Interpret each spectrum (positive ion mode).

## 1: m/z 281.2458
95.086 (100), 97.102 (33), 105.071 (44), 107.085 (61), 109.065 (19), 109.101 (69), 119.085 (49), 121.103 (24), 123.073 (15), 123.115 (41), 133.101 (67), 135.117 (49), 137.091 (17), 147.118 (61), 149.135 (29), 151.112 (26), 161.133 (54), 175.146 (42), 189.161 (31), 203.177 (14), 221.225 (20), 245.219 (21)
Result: Composition C18H33O2+; not identified further. Confidence 1.00. Eluted at 7.3 min.
Peak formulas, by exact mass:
- m/z 95.086 C7H11+
- m/z 97.102 C7H13+
- m/z 105.071 C8H9+
- m/z 107.085 C8H11+
- m/z 109.065 C7H9O+
- m/z 109.101 C8H13+
- m/z 119.085 C9H11+
- m/z 123.115 C9H15+
- m/z 133.101 C10H13+
- m/z 135.117 C10H15+
- m/z 151.112 C10H15O+
- m/z 221.225 C16H29+ loss of C2H4O2

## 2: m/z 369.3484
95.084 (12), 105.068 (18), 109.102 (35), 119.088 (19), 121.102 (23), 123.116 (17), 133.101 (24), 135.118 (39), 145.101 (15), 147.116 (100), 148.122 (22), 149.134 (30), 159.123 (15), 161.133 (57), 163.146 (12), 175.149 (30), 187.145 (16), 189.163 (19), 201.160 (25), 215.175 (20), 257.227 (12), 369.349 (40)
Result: Tentative composition C27H45+. Confidence 0.59. Eluted at 9.2 min.
Peak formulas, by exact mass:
- m/z 95.084 C7H11+
- m/z 109.102 C8H13+
- m/z 121.102 C9H13+
- m/z 123.116 C9H15+
- m/z 133.101 C10H13+
- m/z 135.118 C10H15+
- m/z 145.101 C11H13+
- m/z 147.116 C11H15+
- m/z 161.133 C12H17+
- m/z 175.149 C13H19+
- m/z 189.163 C14H21+
- m/z 257.227 C19H29+
- m/z 369.349 precursor

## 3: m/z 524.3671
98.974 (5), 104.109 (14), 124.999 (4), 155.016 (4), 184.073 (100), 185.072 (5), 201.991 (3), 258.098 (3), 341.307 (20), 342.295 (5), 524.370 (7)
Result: Composition C26H55NO7P+; not identified further. Confidence 1.00. Eluted at 7.0 min.
Peak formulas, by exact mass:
- m/z 124.999 C2H6O4P+
- m/z 184.073 C5H15NO4P+
- m/z 524.370 precursor

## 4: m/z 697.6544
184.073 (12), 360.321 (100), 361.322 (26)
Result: Composition C44H86N2NaO2+; not identified further. Another ion of the same compound would help confirm this. Confidence 0.91. Eluted at 8.3 min.
Peak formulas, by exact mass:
- m/z 360.321 C22H43NNaO+

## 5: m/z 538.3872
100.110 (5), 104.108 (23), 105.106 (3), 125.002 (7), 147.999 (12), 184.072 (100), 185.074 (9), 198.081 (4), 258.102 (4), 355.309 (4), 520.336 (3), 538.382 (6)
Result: LPC 19:0, C27H56NO7P, [M+H]+; lysophosphatidylcholine by its class-specific fragments. Branching and the place of the chain on the backbone are not determined. Eluted at 6.7 min.
Peak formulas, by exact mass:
- m/z 104.108 C5H14NO+
- m/z 184.072 C5H15NO4P+
- m/z 538.382 precursor

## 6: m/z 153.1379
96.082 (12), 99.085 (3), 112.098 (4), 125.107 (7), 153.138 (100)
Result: Composition C9H17N2+; not identified further. Confidence 0.92. Eluted at 11.0 min.
Peak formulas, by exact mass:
- m/z 96.082 C6H10N+ loss of C3H7N
- m/z 125.107 C7H13N2+ loss of C2H4
- m/z 153.138 precursor

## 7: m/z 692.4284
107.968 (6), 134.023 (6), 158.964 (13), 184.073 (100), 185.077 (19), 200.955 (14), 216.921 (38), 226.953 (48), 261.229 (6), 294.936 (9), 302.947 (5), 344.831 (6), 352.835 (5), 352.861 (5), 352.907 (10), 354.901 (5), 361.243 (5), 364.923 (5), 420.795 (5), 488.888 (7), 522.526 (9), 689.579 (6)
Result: [M+H]+ of PC 30:7, C38H62NO8P (rule-based lipid annotation). Eluted at 8.7 min.
Peak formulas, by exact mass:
- m/z 134.023 C7H4NO2+
- m/z 184.073 C5H15NO4P+

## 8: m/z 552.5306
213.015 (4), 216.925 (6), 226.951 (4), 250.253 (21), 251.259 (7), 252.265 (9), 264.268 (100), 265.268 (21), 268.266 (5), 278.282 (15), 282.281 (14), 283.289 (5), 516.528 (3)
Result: Cer 18:1;O2/17:0, C35H69NO3, [M+H]+; ceramide by its class-specific fragments. Eluted at 9.7 min.
Peak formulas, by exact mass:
- m/z 250.253 C17H32N+
- m/z 264.268 C18H34N+
- m/z 278.282 C19H36N+
- m/z 282.281 C18H36NO+

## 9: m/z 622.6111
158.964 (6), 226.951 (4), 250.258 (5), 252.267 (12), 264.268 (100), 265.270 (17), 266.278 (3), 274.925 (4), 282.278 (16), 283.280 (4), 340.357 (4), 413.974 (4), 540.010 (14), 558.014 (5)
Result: Lipid: Cer 18:1;O2/22:0 (C40H79NO3, [M+H]+). Eluted at 11.6 min.
Peak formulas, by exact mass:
- m/z 252.267 C17H34N+
- m/z 264.268 C18H34N+
- m/z 282.278 C18H36NO+
- m/z 340.357 C22H46NO+

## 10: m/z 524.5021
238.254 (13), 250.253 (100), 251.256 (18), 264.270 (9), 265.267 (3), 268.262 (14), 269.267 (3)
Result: Ion C33H66NO3+, likely [M+H]+ of C33H65NO3; structure open. Confidence 0.99. Eluted at 9.2 min.
Peak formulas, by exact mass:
- m/z 238.254 C16H32N+
- m/z 250.253 C17H32N+
- m/z 264.270 C18H34N+
- m/z 268.262 C17H34NO+

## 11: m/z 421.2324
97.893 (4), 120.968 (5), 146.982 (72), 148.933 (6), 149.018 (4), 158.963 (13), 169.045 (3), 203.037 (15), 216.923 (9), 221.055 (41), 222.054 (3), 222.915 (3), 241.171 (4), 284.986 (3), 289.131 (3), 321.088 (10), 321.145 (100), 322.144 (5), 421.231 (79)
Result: Ion C18H39NaO7P+, likely [M+Na]+ of C18H39O7P; structure open. Confidence 0.95. Eluted at 9.2 min.
Chance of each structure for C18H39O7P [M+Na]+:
- Tri(butoxyethyl)phosphate, CCCCOCCOP(=O)(OCCOCCCC)OCCOCCCC (0.16)
- not listed (0.84)
Peak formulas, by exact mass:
- m/z 120.968 C2H2O4P+
- m/z 146.982 C2H5NaO4P+
- m/z 221.055 C6H15NaO5P+
- m/z 321.145 C12H27NaO6P+
- m/z 421.231 precursor

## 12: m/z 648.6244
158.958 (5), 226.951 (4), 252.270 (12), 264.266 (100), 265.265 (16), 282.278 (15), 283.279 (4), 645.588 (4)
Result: Head-group and chain ions give ceramide: Cer 18:1;O2/24:1, C42H81NO3, [M+H]+. Eluted at 11.5 min.
Peak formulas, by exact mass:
- m/z 252.270 C17H34N+
- m/z 264.266 C18H34N+
- m/z 282.278 C18H36NO+

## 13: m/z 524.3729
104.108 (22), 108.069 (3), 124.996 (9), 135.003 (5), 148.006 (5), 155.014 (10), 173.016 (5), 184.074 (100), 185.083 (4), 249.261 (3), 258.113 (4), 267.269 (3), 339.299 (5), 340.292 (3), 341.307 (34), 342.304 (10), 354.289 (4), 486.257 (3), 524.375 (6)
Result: Fragments are those of a lysophosphatidylcholine. Mass fits LPC 18:0, C26H54NO7P, as [M+H]+. Eluted at 7.0 min.
Peak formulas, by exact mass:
- m/z 104.108 C5H14NO+
- m/z 341.307 C21H41O3+
- m/z 524.375 precursor

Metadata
Source given for the study: animalia
Mass spectrometer: maXis
Preparation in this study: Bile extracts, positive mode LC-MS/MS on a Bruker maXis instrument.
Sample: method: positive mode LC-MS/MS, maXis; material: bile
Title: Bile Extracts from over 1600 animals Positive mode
